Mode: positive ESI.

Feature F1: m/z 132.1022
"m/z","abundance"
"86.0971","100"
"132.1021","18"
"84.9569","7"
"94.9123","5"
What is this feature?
Likely formula C6H13NO2 ([M+H]+, ion C6H14NO2+). Likely class: Carboxylic acids and derivatives. Observed at 0.5 min.
Structure candidates for C6H13NO2 [M+H]+, most likely first: Isoleucine, CCC(C)C(N)C(=O)O: 0.30; Leucine, CC(C)CC(N)C(=O)O: 0.05; not listed: 0.65
Annotated peaks: 132.1021 = C6H14NO2+ precursor; 86.0971 = C5H12N+

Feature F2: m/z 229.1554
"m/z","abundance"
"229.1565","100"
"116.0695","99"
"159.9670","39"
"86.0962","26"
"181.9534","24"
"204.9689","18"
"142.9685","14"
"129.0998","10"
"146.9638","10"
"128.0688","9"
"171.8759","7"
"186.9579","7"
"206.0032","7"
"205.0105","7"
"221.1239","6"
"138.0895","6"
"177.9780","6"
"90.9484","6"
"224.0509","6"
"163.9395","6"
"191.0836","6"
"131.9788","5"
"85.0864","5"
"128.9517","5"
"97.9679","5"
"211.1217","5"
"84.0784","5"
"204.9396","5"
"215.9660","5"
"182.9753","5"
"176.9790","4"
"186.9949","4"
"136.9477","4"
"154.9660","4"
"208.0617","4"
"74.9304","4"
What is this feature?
No confident match or formula. Observed at 0.5 min.

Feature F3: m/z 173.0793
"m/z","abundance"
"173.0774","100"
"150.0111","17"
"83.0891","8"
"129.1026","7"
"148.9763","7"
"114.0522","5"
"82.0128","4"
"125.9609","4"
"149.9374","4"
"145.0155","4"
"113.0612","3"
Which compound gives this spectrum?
No confident match or formula. Observed at 0.6 min.

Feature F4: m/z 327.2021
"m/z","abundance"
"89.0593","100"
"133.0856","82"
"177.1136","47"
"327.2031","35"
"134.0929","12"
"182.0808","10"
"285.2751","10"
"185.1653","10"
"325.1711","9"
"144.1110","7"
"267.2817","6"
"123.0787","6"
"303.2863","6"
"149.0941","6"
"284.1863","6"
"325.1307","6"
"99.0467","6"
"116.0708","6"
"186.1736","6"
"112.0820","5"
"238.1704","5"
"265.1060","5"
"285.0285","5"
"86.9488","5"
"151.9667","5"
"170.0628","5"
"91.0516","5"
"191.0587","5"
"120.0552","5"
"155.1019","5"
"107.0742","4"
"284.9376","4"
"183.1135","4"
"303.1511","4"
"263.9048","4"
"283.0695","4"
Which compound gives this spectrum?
Best structure, with high confidence: heptaethylene glycol, OCCOCCOCCOCCOCCOCCOCCO (C14H30O8, [M+H]+). Observed at 0.7 min.
Structure candidates for C14H30O8 [M+H]+, most likely first: heptaethylene glycol, OCCOCCOCCOCCOCCOCCOCCO: 1.00; not listed: 0.00
Annotated peaks: 327.2031 = C14H31O8+ precursor; 133.0856 = C6H13O3+; 89.0593 = C4H9O2+

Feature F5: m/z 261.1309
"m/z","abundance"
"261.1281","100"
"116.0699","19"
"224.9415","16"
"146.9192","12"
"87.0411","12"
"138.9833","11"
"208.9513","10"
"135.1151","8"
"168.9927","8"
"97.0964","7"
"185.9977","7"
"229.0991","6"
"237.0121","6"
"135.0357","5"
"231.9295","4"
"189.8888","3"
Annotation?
Unknown. Observed at 0.9 min.

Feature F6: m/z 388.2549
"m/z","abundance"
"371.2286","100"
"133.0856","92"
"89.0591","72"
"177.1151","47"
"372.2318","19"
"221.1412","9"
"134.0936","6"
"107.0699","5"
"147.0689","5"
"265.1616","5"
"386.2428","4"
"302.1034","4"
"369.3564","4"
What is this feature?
Ion formula C16H38NO9+; adduct and structure open. Likely class: Organooxygen compounds. Observed at 1.1 min.
Annotated peaks: 371.2286 = C16H35O9+; 177.1151 = C11H15NO+•; 133.0856 = C6H13O3+; 107.0699 = C4H11O3+; 89.0591 = C4H9O2+

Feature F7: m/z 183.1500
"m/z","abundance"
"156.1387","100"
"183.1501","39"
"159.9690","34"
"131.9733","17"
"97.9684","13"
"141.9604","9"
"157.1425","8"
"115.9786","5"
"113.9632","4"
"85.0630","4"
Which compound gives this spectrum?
Likely formula C10H18N2O ([M+H]+, ion C10H19N2O+). Observed at 1.8 min.
Annotated peaks: 183.1501 = C10H19N2O+ precursor; 156.1387 = C9H18NO+

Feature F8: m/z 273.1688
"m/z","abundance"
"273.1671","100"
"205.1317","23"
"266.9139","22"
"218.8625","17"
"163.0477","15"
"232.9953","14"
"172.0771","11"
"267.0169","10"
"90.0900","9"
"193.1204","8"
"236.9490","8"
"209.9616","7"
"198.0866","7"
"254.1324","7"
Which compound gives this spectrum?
Unknown. Observed at 1.8 min.

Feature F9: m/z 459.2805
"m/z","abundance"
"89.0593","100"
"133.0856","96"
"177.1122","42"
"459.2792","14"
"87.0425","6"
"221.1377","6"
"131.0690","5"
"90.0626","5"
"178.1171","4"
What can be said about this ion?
Tentative: decaethylene glycol (C20H42O11, [M+H]+), OCCOCCOCCOCCOCCOCCOCCOCCOCCOCCO, or a close isomer. Class: Organooxygen compounds. Observed at 2.2 min.
Annotated peaks: 459.2792 = C20H43O11+ precursor; 221.1377 = C10H21O5+; 177.1122 = C8H17O4+; 133.0856 = C6H13O3+; 89.0593 = C4H9O2+

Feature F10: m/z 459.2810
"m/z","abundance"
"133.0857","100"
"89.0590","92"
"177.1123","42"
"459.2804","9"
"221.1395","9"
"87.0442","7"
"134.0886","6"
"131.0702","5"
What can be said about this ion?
Formula C20H42O11, ion [M+H]+. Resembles decaethylene glycol (OCCOCCOCCOCCOCCOCCOCCOCCOCCOCCO) but not peak for peak; possibly an isomer. (Organic oxygen compounds / Organooxygen compounds). Observed at 2.2 min.
Annotated peaks: 459.2804 = C20H43O11+ precursor; 177.1123 = C8H17O4+; 133.0857 = C6H13O3+; 131.0702 = C6H11O3+; 89.0590 = C4H9O2+; 87.0442 = C4H7O2+

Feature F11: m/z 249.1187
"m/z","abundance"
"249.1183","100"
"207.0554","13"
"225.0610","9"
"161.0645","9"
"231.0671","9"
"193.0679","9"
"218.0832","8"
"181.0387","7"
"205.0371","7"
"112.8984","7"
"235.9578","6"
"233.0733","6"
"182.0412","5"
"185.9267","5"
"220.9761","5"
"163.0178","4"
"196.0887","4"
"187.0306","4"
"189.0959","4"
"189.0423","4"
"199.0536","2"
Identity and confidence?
Unassigned. Observed at 2.3 min.

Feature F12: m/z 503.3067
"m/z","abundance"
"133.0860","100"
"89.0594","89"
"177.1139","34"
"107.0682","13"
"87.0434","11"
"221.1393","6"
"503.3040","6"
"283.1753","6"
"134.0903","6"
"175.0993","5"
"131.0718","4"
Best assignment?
undecaethylene glycol, C22H46O12, [M+H]+, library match (level 2). SMILES C(CO)OCCOCCOCCOCCOCCOCCOCCOCCOCCOCCO. Compound class: Organic oxygen compounds / Organooxygen compounds. Observed at 2.3 min.
Annotated peaks: 503.3040 = C22H47O12+ precursor; 283.1753 = C12H27O7+; 221.1393 = C10H21O5+; 133.0860 = C6H13O3+; 89.0594 = C4H9O2+; 87.0434 = C4H7O2+

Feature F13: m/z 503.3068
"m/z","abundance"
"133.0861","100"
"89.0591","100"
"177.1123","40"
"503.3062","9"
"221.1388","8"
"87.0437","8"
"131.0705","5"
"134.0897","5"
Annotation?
Level 2: undecaethylene glycol | C22H46O12 | [M+H]+ | OCCOCCOCCOCCOCCOCCOCCOCCOCCOCCOCCO. Compound class: Organic oxygen compounds / Organooxygen compounds. Observed at 2.3 min.
Annotated peaks: 503.3062 = C22H47O12+ precursor; 221.1388 = C10H21O5+; 177.1123 = C8H17O4+; 133.0861 = C6H13O3+; 131.0705 = C6H11O3+; 89.0591 = C4H9O2+; 87.0437 = C4H7O2+

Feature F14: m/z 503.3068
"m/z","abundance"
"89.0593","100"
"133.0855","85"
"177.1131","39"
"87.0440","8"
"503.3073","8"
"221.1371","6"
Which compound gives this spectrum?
Neutral formula C22H46O12 ([M+H]+); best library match undecaethylene glycol, SMILES OCCOCCOCCOCCOCCOCCOCCOCCOCCOCCOCCO. Regioisomers cannot be ruled out by MS2. Belongs to Organic oxygen compounds / Organooxygen compounds. Observed at 2.3 min.
Annotated peaks: 503.3073 = C22H47O12+ precursor; 221.1371 = C10H21O5+; 133.0855 = C6H13O3+; 89.0593 = C4H9O2+; 87.0440 = C4H7O2+

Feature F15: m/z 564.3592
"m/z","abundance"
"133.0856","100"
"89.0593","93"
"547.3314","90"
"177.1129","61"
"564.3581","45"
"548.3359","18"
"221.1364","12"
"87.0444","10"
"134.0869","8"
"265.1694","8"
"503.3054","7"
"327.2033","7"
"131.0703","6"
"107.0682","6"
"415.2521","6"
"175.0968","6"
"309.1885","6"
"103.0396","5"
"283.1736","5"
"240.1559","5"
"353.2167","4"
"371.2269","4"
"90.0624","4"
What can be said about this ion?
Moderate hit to dodecaethylene glycol, O(CCO)CCOCCOCCOCCOCCOCCOCCOCCOCCOCCOCCO; C24H50O13 as [M+NH4]+. The formula is firmer than the structure. Compound class: Organic oxygen compounds > Organooxygen compounds. Observed at 2.4 min.
Annotated peaks: 564.3581 = C24H54NO13+ precursor; 547.3314 = C24H51O13+; 503.3054 = C22H47O12+; 177.1129 = C8H17O4+; 175.0968 = C8H15O4+; 133.0856 = C6H13O3+; 131.0703 = C6H11O3+; 89.0593 = C4H9O2+; 87.0444 = C4H7O2+

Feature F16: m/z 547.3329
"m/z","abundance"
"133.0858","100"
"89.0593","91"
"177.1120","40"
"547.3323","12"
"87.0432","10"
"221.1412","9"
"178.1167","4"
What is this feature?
Ion formula C24H51O13+; adduct and structure open. Likely class: Organooxygen compounds. Observed at 2.4 min.
Annotated peaks: 547.3323 = C24H51O13+ precursor; 177.1120 = C8H17O4+; 133.0858 = C6H13O3+; 89.0593 = C4H9O2+; 87.0432 = C4H7O2+

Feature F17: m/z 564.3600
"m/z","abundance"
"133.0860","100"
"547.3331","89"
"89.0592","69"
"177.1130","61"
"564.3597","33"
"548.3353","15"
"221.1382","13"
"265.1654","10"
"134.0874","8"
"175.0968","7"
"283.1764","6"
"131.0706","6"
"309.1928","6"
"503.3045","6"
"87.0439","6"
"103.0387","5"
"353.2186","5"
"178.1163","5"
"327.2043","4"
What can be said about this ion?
Formula C24H50O13, ion [M+NH4]+. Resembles dodecaethylene glycol (C(CO)OCCOCCOCCOCCOCCOCCOCCOCCOCCOCCOCCO) but not peak for peak; possibly an isomer. (Organooxygen compounds). Observed at 2.4 min.
Annotated peaks: 564.3597 = C24H54NO13+ precursor; 547.3331 = C24H51O13+; 503.3045 = C22H47O12+; 265.1654 = C12H25O6+; 221.1382 = C10H21O5+; 175.0968 = C8H15O4+; 133.0860 = C6H13O3+; 131.0706 = C6H11O3+; 89.0592 = C4H9O2+; 87.0439 = C4H7O2+

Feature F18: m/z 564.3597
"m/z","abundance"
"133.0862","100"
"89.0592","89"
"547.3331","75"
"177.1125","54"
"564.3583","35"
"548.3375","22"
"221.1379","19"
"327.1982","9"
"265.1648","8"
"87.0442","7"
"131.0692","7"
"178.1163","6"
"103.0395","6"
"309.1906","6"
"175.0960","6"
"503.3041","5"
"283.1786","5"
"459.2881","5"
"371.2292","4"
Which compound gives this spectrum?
Formula C24H50O13, ion [M+NH4]+. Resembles dodecaethylene glycol (OCCOCCOCCOCCOCCOCCOCCOCCOCCOCCOCCOCCO) but not peak for peak; possibly an isomer. Class: Organooxygen compounds. Observed at 2.4 min.
Annotated peaks: 564.3583 = C24H54NO13+ precursor; 547.3331 = C24H51O13+; 503.3041 = C22H47O12+; 309.1906 = C14H29O7+; 265.1648 = C12H25O6+; 221.1379 = C10H21O5+; 177.1125 = C8H17O4+; 175.0960 = C8H15O4+; 133.0862 = C6H13O3+; 131.0692 = C6H11O3+; 89.0592 = C4H9O2+; 87.0442 = C4H7O2+

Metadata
Species: Homo sapiens
Mass spectrometer: maXis
Preparation in this study: Fecal swabs extracted in 90% ethanol with sonication, dried and resuspended; reverse-phase C18 UHPLC with water/acetonitrile and 0.1% formic acid, Bruker Impact HD qTOF, data-dependent MS/MS.
Material: feces (swab extract)
Extract: 90% ethanol
Title: AMG 500 09202016
Tags: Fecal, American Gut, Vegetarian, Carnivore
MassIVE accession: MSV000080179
